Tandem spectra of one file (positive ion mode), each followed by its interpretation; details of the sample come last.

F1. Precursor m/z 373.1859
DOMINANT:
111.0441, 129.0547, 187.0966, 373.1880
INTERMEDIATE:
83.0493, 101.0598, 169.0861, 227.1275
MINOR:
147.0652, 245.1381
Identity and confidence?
Composition C18H29O8+; not identified further. Confidence 0.96. Elutes at 9.1 min.
Fragment ions: 83.0493: C5H7O+; 101.0598: C5H9O2+; 111.0441: C6H7O2+; 129.0547: C6H9O3+; 147.0652: C6H11O4+; 169.0861: C9H13O3+; 187.0966: C9H15O4+ (loss of C9H14O4); 227.1275: C12H19O4+ (loss of C6H10O4); 245.1381: C12H21O5+ (loss of C6H8O3); 373.1880: precursor

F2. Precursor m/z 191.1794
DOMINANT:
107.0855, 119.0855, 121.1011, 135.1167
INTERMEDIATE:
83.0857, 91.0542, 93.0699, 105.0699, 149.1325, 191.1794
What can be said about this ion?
Composition C14H23+; not identified further. May be an in-source fragment. Confidence 1.00. Elutes at 9.7 min.
Fragment ions: 83.0857: C6H11+ (loss of C8H12); 91.0542: C7H7+ (loss of C7H16); 93.0699: C7H9+ (loss of C7H14); 105.0699: C8H9+ (loss of C6H14); 107.0855: C8H11+ (loss of C6H12); 119.0855: C9H11+ (loss of C5H12); 121.1011: C9H13+ (loss of C5H10); 135.1167: C10H15+ (loss of C4H8); 149.1325: C11H17+ (loss of C3H6); 191.1794: precursor

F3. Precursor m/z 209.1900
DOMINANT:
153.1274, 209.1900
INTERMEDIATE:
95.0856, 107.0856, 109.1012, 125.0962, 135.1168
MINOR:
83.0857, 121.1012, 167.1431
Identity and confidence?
Composition C14H25O+; not identified further. Confidence 1.00. Elutes at 9.7 min.
Fragment ions: 83.0857: C6H11+ (loss of C8H14O); 95.0856: C7H11+ (loss of C7H14O); 107.0856: C8H11+ (loss of C6H14O); 109.1012: C8H13+ (loss of C6H12O); 121.1012: C9H13+ (loss of C5H12O); 125.0962: C8H13O+ (loss of C6H12); 135.1168: C10H15+ (loss of C4H10O); 153.1274: C10H17O+ (loss of C4H8); 167.1431: C11H19O+ (loss of C3H6); 209.1900: precursor

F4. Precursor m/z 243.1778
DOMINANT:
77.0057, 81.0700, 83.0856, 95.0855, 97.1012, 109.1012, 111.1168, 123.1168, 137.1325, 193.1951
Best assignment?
No confident match or formula. Elutes at 9.9 min.

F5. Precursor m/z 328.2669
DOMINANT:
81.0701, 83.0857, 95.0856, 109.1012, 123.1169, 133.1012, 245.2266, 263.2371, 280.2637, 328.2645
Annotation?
Unassigned. Elutes at 11.1 min.

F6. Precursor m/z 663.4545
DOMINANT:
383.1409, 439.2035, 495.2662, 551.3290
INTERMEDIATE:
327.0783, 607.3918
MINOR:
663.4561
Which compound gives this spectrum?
Unassigned. Elutes at 11.6 min.

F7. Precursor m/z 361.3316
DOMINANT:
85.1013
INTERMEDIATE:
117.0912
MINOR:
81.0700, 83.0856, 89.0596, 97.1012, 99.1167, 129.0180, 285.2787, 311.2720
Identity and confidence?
Composition C21H45O4+; not identified further. Confidence 0.96. Elutes at 11.7 min.
Fragment ions: 81.0700: C6H9+; 83.0856: C6H11+; 85.1013: C6H13+; 97.1012: C7H13+; 99.1167: C7H15+; 117.0912: C6H13O2+

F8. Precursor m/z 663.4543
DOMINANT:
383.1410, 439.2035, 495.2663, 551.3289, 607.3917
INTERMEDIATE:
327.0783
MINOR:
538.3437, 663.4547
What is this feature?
Unknown. Elutes at 11.7 min.

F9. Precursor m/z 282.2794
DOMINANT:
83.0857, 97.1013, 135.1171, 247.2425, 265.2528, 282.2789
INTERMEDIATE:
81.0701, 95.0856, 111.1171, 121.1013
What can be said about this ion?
Composition C18H36NO+; not identified further. Class: Fatty Acyls. Confidence 1.00. Elutes at 11.8 min.
Fragment ions: 81.0701: C6H9+; 83.0857: C6H11+ (loss of C12H25NO); 95.0856: C7H11+ (loss of C11H25NO); 97.1013: C7H13+ (loss of C11H23NO); 111.1171: C8H15+ (loss of C10H21NO); 121.1013: C9H13+ (loss of C9H23NO); 135.1171: C10H15+ (loss of C8H21NO); 247.2425: C18H31+ (loss of H2O + NH3); 265.2528: C18H33O+ (loss of NH3); 282.2789: precursor

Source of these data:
Source given for the study: environmental samples
MS platform: Q Exactive
Study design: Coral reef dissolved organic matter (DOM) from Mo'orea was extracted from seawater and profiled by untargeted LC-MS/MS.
Setting: coral reef, Mo'orea
Method: Q Exactive LC-MS/MS, PPL extract
Material: seawater DOM (PPL extract)
Study: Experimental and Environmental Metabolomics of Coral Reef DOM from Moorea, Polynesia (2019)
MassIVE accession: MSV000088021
